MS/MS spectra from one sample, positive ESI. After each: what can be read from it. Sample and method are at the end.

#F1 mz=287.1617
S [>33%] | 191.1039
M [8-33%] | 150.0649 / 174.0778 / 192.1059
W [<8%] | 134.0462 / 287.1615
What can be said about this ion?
abacavir, C14H18N6O, [M+H]+, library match (level 2). SMILES n1c(N)nc(NC2CC2)c2ncn(C3C=CC(CO)C3)c12. Compound class: Nucleosides, nucleotides, and analogues > Nucleoside and nucleotide analogues. RT = 184 s.
Peak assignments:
287.1615 C14H19N6O+ (precursor)
191.1039 C8H11N6+
174.0778 C8H8N5+
134.0462 C5H4N5+

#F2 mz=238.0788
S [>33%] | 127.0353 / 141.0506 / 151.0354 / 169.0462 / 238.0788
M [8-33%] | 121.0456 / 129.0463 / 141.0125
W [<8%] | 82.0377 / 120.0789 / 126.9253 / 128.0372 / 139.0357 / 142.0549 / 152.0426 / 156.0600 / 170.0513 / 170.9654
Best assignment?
C11H10F2N3O+; most likely C11H9F2N3O as [M+H]+. No structure assigned. Likely class: Benzene and substituted derivatives. Estimated probability 0.99. RT = 221 s.
Candidates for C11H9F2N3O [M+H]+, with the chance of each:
Fc1ccc(C2(Cn3cncn3)CO2)c(F)c1 (38%)
not listed (62%)
Peak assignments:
238.0788 C11H10F2N3O+ (precursor)
169.0462 C9H7F2O+
151.0354 C9H5F2+
141.0506 C8H7F2+
141.0125 C5HF2N3+•
139.0357 C8H5F2+
129.0463 C5H6FN2O+
127.0353 C7H5F2+

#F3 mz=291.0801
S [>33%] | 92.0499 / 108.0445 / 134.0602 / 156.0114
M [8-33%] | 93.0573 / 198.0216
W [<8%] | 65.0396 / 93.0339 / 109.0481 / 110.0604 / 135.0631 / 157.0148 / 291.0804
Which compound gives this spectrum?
Level 3: C14H14N2O3S | [M+H]+ | O=C(C)Nc1ccc(S(=O)(=O)c2ccc(N)cc2)cc1 or isomer. RT = 241 s.
Peak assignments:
291.0804 C14H15N2O3S+ (precursor)
198.0216 C8H8NO3S+
156.0114 C6H6NO2S+
134.0602 C8H8NO+
108.0445 C6H6NO+
93.0573 C6H7N+•
93.0339 C6H5O+
92.0499 C6H6N+
65.0396 C5H5+

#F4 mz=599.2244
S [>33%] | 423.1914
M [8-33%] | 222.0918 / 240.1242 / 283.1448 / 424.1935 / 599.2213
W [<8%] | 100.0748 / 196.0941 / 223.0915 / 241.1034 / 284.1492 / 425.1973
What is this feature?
C30H35N2O11+; most likely C30H34N2O11 as [M+H]+. No structure assigned. Estimated probability 0.98. RT = 248 s.
Candidates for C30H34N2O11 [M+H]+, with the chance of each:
COc1cc(OC2OC(C(=O)O)C(O)C(O)C2O)ccc1OCCNCC(O)COc1cccc2[nH]c3ccccc3c12 (in silico) (5%)
COc1ccc(OC2OC(C(=O)O)C(O)C(O)C2O)cc1OCCNCC(O)COc1cccc2[nH]c3ccccc3c12 (in silico) (3%)
COc1ccc(O)cc1OCCNCC(COc1cccc2[nH]c3ccccc3c12)OC1OC(C(=O)O)C(O)C(O)C1O (in silico) (3%)
not listed (89%)
Peak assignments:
599.2213 C30H35N2O11+ (precursor)
423.1914 C24H27N2O5+
283.1448 C17H19N2O2+
240.1242 C12H18NO4+
222.0918 C15H12NO+

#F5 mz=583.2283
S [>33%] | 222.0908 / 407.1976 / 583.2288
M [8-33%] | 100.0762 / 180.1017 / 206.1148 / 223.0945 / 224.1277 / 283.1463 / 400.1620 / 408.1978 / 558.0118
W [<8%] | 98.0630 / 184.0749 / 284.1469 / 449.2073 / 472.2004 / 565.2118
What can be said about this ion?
C30H35N2O10+; most likely C30H34N2O10 as [M+H]+. No structure assigned. Estimated probability 0.97. RT = 281 s.
Candidates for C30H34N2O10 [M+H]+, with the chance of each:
COc1ccccc1OCCNCC(COc1cccc2[nH]c3ccccc3c12)OC1OC(C(=O)O)C(O)C(O)C1O (30%)
COc1ccccc1OCCN(CC(O)COc1cccc2[nH]c3ccccc3c12)C1OC(C(=O)O)C(O)C(O)C1O (24%)
COc1ccccc1OCCNCC(O)COc1cccc2c1c1ccccc1n2C1OC(C(=O)O)C(O)C(O)C1O (in silico) (4%)
COc1ccccc1OCCNCC(COC1OC(C(=O)O)C(O)C(O)C1O)Oc1cccc2[nH]c3ccccc3c12 (3%)
not listed (39%)
Peak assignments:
583.2288 C30H35N2O10+ (precursor)
449.2073 C26H29N2O5+
407.1976 C24H27N2O4+
400.1620 C18H26NO9+
224.1277 C12H18NO3+
222.0908 C15H12NO+
180.1017 C10H14NO2+
100.0762 C5H10NO+

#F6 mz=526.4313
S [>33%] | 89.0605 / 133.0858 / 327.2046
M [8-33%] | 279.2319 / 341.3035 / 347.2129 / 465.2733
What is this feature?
C27H60NO8+; most likely C27H56O8 as [M+NH4]+. No structure assigned. Likely class: Organooxygen compounds. Estimated probability 0.91. RT = 485 s.
Candidates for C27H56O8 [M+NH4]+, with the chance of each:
CCCCCCCCCCCCCOCCOCCOCCOCCOCCOCCOCCO (18%)
CC(C)CCCCCCCCCCOCCOCCOCCOCCOCCOCCOCCO (4%)
CCCCCCCCCCCC(C)OCCOCCOCCOCCOCCOCCOCCO (in silico) (3%)
not listed (75%)
Peak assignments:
279.2319 C18H31O2+

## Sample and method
Organism: Homo sapiens
MS platform: maXis
This injection: material: blood plasma; clinical group: HIV+, Current MDD; mdd onset: Before HIV
Data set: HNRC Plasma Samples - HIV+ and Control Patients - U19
